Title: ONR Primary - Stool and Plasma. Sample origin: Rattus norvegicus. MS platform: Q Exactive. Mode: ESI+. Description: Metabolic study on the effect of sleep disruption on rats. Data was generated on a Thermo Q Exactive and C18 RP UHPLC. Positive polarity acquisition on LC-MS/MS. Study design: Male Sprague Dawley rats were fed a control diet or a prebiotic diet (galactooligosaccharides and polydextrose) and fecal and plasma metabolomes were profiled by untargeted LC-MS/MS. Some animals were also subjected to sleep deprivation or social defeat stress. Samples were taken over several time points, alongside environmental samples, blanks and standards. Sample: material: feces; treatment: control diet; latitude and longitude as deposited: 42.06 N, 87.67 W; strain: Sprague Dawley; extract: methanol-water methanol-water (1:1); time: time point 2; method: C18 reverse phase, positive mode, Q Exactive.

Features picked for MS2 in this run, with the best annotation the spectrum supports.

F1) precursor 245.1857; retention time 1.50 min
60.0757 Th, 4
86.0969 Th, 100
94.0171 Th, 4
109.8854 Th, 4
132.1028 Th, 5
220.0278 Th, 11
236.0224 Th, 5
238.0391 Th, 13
Likely formula C12H24N2O3 ([M+H]+, ion C12H25N2O3+). Likely class: Carboxylic acids and derivatives. Estimated probability 0.95.
Chance of each structure for C12H24N2O3 [M+H]+: Isoleucylisoleucine, CCC(C)C(N)C(=O)NC(C(=O)O)C(C)CC 0.08; H-Leu-Ile-OH, CCC(C)C(NC(=O)C(N)CC(C)C)C(=O)O 0.05; Leucylleucine, CC(C)CC(N)C(=O)NC(CC(C)C)C(=O)O 0.05; H-Ile-Leu-OH, CCC(C)C(N)C(=O)NC(CC(C)C)C(=O)O 0.04; not listed 0.78
Peak assignments: 86.0969: C5H12N+; 132.1028: C6H14NO2+

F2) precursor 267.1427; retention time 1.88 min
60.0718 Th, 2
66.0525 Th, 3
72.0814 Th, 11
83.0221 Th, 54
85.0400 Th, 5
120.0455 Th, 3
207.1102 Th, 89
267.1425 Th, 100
Not annotated.

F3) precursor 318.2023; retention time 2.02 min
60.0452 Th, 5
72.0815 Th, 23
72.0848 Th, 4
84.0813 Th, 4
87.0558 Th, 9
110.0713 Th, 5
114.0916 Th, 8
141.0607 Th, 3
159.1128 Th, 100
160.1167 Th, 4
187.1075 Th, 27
Likely formula C14H27N3O5 ([M+H]+, ion C14H28N3O5+). Likely class: Carboxylic acids and derivatives. Estimated probability 0.99.
Chance of each structure for C14H27N3O5 [M+H]+: Ser-Val-Leu, CC(C)CC(NC(=O)C(NC(=O)C(N)CO)C(C)C)C(=O)O 0.15; Ser-Val-Ile, CCC(C)C(NC(=O)C(NC(=O)C(N)CO)C(C)C)C(=O)O 0.12; not listed 0.73
Peak assignments: 60.0452: C2H6NO+; 72.0815: C4H10N+; 87.0558: C3H7N2O+; 110.0713: C5H8N3+; 114.0916: C6H12NO+; 159.1128: C7H15N2O2+; 187.1075: C8H15N2O3+

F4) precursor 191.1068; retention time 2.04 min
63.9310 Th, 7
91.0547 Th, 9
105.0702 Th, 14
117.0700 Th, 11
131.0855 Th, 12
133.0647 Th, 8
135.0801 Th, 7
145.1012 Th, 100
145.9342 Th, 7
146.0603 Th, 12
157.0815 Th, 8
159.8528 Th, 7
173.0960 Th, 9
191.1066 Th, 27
The ion is C12H15O2+. May be an in-source fragment. Estimated probability 1.00.
Peak assignments: 91.0547: C7H7+; 105.0702: C8H9+ (loss of C4H6O2); 117.0700: C9H9+ (loss of C3H6O2); 131.0855: C10H11+ (loss of C2H4O2); 133.0647: C9H9O+ (loss of C3H6O); 135.0801: C9H11O+ (loss of C3H4O); 145.1012: C11H13+ (loss of CH2O2); 173.0960: C12H13O+ (loss of H2O); 191.1066: C12H15O2+ precursor

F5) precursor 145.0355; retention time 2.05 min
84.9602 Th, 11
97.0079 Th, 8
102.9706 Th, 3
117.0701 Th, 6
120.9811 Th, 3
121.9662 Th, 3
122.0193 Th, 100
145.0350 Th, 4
Not annotated.

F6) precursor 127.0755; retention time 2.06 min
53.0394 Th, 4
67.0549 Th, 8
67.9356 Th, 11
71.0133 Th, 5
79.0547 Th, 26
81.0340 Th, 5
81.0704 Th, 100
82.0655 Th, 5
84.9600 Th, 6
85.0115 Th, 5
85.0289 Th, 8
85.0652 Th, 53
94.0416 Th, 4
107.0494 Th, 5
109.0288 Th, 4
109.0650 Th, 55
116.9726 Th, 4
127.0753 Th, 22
The ion is C7H11O2+. Estimated probability 1.00.
Peak assignments: 67.0549: C5H7+ (loss of C2H4O2); 71.0133: C3H3O2+ (loss of C4H8); 79.0547: C6H7+ (loss of CH4O2); 81.0340: C5H5O+ (loss of C2H6O); 81.0704: C6H9+ (loss of CH2O2); 85.0289: C4H5O2+ (loss of C3H6); 85.0652: C5H9O+ (loss of C2H2O); 109.0650: C7H9O+ (loss of H2O); 127.0753: C7H11O2+ precursor

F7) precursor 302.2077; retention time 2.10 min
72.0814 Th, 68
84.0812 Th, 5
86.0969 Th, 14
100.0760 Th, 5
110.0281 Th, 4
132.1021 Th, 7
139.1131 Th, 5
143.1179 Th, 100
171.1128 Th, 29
Likely formula C14H27N3O4 ([M+H]+, ion C14H28N3O4+). Estimated probability 0.98.
Chance of each structure for C14H27N3O4 [M+H]+: Ala-Val-Ile, CCC(C)C(NC(=O)C(NC(=O)C(C)N)C(C)C)C(=O)O 0.18; Ala-Val-Leu, CC(C)CC(NC(=O)C(NC(=O)C(C)N)C(C)C)C(=O)O 0.12; not listed 0.70
Peak assignments: 72.0814: C4H10N+; 84.0812: C5H10N+; 86.0969: C5H12N+; 100.0760: C5H10NO+; 132.1021: C6H14NO2+; 143.1179: C7H15N2O+; 171.1128: C8H15N2O2+

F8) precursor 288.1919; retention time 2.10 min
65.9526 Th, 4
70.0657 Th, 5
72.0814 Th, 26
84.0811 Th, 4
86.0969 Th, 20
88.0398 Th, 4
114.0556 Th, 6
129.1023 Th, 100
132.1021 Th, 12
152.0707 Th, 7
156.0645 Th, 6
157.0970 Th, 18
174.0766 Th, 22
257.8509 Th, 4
Likely formula C13H25N3O4 ([M+H]+, ion C13H26N3O4+). Likely class: Carboxylic acids and derivatives. Estimated probability 0.96.
Chance of each structure for C13H25N3O4 [M+H]+: Gly-Val-Leu, CC(C)CC(NC(=O)C(NC(=O)CN)C(C)C)C(=O)O 0.32; Gly-Val-Ile, CCC(C)C(NC(=O)C(NC(=O)CN)C(C)C)C(=O)O 0.07; not listed 0.61
Peak assignments: 70.0657: C4H8N+; 72.0814: C4H10N+; 84.0811: C5H10N+; 86.0969: C5H12N+; 88.0398: C3H6NO2+; 114.0556: C5H8NO2+; 129.1023: C6H13N2O+; 132.1021: C6H14NO2+; 152.0707: C8H10NO2+; 157.0970: C7H13N2O2+; 174.0766: C7H12NO4+

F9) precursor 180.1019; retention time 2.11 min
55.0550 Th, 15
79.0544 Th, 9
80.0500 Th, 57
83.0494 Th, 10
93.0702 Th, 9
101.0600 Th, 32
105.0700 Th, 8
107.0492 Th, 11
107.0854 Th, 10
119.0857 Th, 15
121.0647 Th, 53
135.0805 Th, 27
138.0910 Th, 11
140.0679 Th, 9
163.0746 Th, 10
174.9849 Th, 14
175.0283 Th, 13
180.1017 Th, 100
The ion is C10H14NO2+. May be an in-source fragment. Estimated probability 0.97.
Peak assignments: 55.0550: C4H7+; 79.0544: C6H7+; 80.0500: C5H6N+; 83.0494: C5H7O+ (loss of C5H7NO); 93.0702: C7H9+ (loss of C3H5NO2); 101.0600: C5H9O2+ (loss of C5H5N); 105.0700: C8H9+ (loss of C2H5NO2); 107.0492: C7H7O+ (loss of C3H7NO); 107.0854: C8H11+ (loss of C2H3NO2); 119.0857: C9H11+ (loss of CH3NO2); 121.0647: C8H9O+ (loss of C2H5NO); 135.0805: C9H11O+ (loss of CH3NO); 138.0910: C8H12NO+ (loss of C2H2O); 163.0746: C10H11O2+ (loss of NH3); 180.1017: C10H14NO2+ precursor

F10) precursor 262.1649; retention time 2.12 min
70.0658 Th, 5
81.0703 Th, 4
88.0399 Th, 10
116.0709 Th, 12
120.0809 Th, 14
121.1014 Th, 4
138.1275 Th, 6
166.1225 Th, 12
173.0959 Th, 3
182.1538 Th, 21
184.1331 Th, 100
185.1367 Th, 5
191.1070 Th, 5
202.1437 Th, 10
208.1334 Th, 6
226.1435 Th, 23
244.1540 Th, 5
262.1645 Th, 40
Likely formula C12H23NO5 ([M+H]+, ion C12H24NO5+). Estimated probability 0.99.
Peak assignments: 70.0658: C4H8N+; 88.0399: C3H6NO2+; 116.0709: C5H10NO2+; 120.0809: C8H10N+; 138.1275: C9H16N+; 166.1225: C10H16NO+ (loss of C2H8O4); 182.1538: C11H20NO+ (loss of CH4O4); 184.1331: C10H18NO2+ (loss of C2H6O3); 191.1070: C12H15O2+ (loss of H9NO3); 202.1437: C10H20NO3+ (loss of C2H4O2); 208.1334: C12H18NO2+ (loss of 3 H2O); 226.1435: C12H20NO3+ (loss of 2 H2O); 244.1540: C12H22NO4+ (loss of H2O); 262.1645: C12H24NO5+ precursor

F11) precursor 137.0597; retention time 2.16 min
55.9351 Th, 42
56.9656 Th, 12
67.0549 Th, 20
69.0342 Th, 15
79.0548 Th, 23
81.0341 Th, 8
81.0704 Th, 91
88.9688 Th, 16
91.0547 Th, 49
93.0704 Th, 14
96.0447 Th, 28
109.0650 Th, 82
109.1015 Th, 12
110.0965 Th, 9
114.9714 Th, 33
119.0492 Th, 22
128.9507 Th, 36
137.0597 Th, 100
The ion is C8H9O2+. Estimated probability 1.00.
Peak assignments: 67.0549: C5H7+ (loss of C3H2O2); 69.0342: C4H5O+ (loss of C4H4O); 79.0548: C6H7+ (loss of C2H2O2); 81.0341: C5H5O+ (loss of C3H4O); 81.0704: C6H9+ (loss of C2O2); 91.0547: C7H7+ (loss of CH2O2); 93.0704: C7H9+ (loss of CO2); 109.0650: C7H9O+ (loss of CO); 119.0492: C8H7O+ (loss of H2O); 137.0597: C8H9O2+ precursor

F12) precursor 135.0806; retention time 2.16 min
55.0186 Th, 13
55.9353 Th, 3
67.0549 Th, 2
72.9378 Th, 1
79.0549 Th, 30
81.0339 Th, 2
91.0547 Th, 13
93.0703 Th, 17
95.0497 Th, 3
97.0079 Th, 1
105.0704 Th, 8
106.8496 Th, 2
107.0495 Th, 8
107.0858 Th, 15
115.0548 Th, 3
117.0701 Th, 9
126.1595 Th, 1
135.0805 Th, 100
The ion is C9H11O+. Estimated probability 1.00.
Peak assignments: 55.0186: C3H3O+ (loss of C6H8); 67.0549: C5H7+ (loss of C4H4O); 79.0549: C6H7+ (loss of C3H4O); 81.0339: C5H5O+ (loss of C4H6); 91.0547: C7H7+ (loss of C2H4O); 93.0703: C7H9+ (loss of C2H2O); 95.0497: C6H7O+ (loss of C3H4); 105.0704: C8H9+ (loss of CH2O); 107.0495: C7H7O+ (loss of C2H4); 107.0858: C8H11+ (loss of CO); 117.0701: C9H9+ (loss of H2O); 135.0805: C9H11O+ precursor

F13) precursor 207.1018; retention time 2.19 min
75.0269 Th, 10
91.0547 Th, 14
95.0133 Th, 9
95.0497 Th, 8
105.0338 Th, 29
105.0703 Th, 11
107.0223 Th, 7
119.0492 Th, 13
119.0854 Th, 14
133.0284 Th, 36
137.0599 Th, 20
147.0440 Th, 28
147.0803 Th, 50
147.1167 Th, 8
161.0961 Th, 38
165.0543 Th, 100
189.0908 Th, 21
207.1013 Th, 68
The ion is C12H15O3+. Estimated probability 0.98.
Peak assignments: 91.0547: C7H7+; 95.0133: C5H3O2+; 95.0497: C6H7O+; 105.0338: C7H5O+; 105.0703: C8H9+; 119.0492: C8H7O+ (loss of C4H8O2); 119.0854: C9H11+ (loss of C3H4O3); 133.0284: C8H5O2+ (loss of C4H10O); 137.0599: C8H9O2+ (loss of C4H6O); 147.0440: C9H7O2+ (loss of C3H8O); 147.0803: C10H11O+ (loss of C2H4O2); 161.0961: C11H13O+ (loss of CH2O2); 165.0543: C9H9O3+ (loss of C3H6); 189.0908: C12H13O2+ (loss of H2O); 207.1013: C12H15O3+ precursor

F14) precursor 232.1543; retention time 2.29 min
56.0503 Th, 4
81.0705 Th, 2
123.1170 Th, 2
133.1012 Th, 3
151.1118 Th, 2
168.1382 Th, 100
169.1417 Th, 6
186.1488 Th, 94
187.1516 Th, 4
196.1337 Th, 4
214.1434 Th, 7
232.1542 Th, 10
The ion is C11H22NO4+. Likely class: Carboxylic acids and derivatives. Estimated probability 1.00.
Peak assignments: 56.0503: C3H6N+; 168.1382: C10H18NO+ (loss of CH2O2 + H2O); 186.1488: C10H20NO2+ (loss of CH2O2); 196.1337: C11H18NO2+ (loss of 2 H2O); 214.1434: C11H20NO3+ (loss of H2O); 232.1542: C11H22NO4+ precursor

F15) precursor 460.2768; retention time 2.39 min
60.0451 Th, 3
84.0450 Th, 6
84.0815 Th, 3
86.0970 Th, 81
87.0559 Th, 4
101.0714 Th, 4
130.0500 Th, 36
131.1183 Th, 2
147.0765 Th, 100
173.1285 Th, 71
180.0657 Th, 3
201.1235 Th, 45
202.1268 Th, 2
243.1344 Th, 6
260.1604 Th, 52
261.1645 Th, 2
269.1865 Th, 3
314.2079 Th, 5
Likely formula C20H37N5O7 ([M+H]+, ion C20H38N5O7+). Estimated probability 0.99.
Peak assignments: 84.0450: C4H6NO+; 86.0970: C5H12N+; 87.0559: C3H7N2O+; 130.0500: C5H8NO3+; 147.0765: C5H11N2O3+; 173.1285: C8H17N2O2+; 201.1235: C9H17N2O3+; 243.1344: C11H19N2O4+; 260.1604: C11H22N3O4+; 314.2079: C15H28N3O4+

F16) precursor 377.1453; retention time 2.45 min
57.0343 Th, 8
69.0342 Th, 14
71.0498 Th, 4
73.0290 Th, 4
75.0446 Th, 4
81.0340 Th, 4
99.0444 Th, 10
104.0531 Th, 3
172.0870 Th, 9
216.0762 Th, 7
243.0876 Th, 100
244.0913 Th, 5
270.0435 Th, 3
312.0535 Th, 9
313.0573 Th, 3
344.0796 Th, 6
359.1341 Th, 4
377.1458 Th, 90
Riboflavin, C17H20N4O6, [M+H]+, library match (level 2). SMILES Cc1cc2nc3c(O)nc(=O)nc-3n(CC(O)C(O)C(O)CO)c2cc1C. Belongs to Pteridines and derivatives.
Peak assignments: 57.0343: C3H5O+; 69.0342: C4H5O+; 71.0498: C4H7O+; 73.0290: C3H5O2+; 75.0446: C3H7O2+; 81.0340: C5H5O+; 99.0444: C5H7O2+; 172.0870: C10H10N3+; 216.0762: C11H10N3O2+; 243.0876: C12H11N4O2+ (piece *n1c2nc(=O)nc(O)c-2nc2cc(C)c(C)cc21); 377.1458: C17H21N4O6+ precursor

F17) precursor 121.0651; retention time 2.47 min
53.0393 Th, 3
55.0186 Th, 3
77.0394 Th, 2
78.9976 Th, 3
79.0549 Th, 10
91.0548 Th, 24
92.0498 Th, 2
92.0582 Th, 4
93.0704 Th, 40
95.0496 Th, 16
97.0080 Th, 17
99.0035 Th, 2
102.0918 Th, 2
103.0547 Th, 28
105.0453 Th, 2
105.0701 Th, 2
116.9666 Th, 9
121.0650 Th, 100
The ion is C8H9O+. Estimated probability 1.00.
Peak assignments: 53.0393: C4H5+ (loss of C4H4O); 55.0186: C3H3O+ (loss of C5H6); 77.0394: C6H5+ (loss of C2H4O); 79.0549: C6H7+ (loss of C2H2O); 91.0548: C7H7+ (loss of CH2O); 93.0704: C7H9+ (loss of CO); 95.0496: C6H7O+ (loss of C2H2); 103.0547: C8H7+ (loss of H2O); 121.0650: C8H9O+ precursor

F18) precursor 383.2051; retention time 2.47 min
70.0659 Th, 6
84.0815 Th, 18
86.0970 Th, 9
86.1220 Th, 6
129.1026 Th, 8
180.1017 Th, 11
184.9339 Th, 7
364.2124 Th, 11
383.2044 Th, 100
No annotation.

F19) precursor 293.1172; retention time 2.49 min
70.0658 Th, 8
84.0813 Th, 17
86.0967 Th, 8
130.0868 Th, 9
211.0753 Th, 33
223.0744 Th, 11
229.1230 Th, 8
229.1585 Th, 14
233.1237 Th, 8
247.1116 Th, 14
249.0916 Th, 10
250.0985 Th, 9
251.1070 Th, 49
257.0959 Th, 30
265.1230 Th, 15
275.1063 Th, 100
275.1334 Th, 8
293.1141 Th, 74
Unassigned.

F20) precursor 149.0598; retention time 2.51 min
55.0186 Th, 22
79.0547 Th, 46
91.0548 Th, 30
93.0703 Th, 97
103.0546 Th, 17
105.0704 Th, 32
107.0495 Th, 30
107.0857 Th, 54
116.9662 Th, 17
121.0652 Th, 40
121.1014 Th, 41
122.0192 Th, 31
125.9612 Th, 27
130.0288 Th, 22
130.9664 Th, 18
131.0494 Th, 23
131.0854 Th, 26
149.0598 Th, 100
The ion is C9H9O2+. Estimated probability 1.00.
Peak assignments: 55.0186: C3H3O+ (loss of C6H6O); 79.0547: C6H7+ (loss of C3H2O2); 91.0548: C7H7+ (loss of C2H2O2); 93.0703: C7H9+ (loss of C2O2); 103.0546: C8H7+ (loss of CH2O2); 105.0704: C8H9+ (loss of CO2); 107.0495: C7H7O+ (loss of C2H2O); 121.0652: C8H9O+ (loss of CO); 131.0494: C9H7O+ (loss of H2O); 149.0598: C9H9O2+ precursor
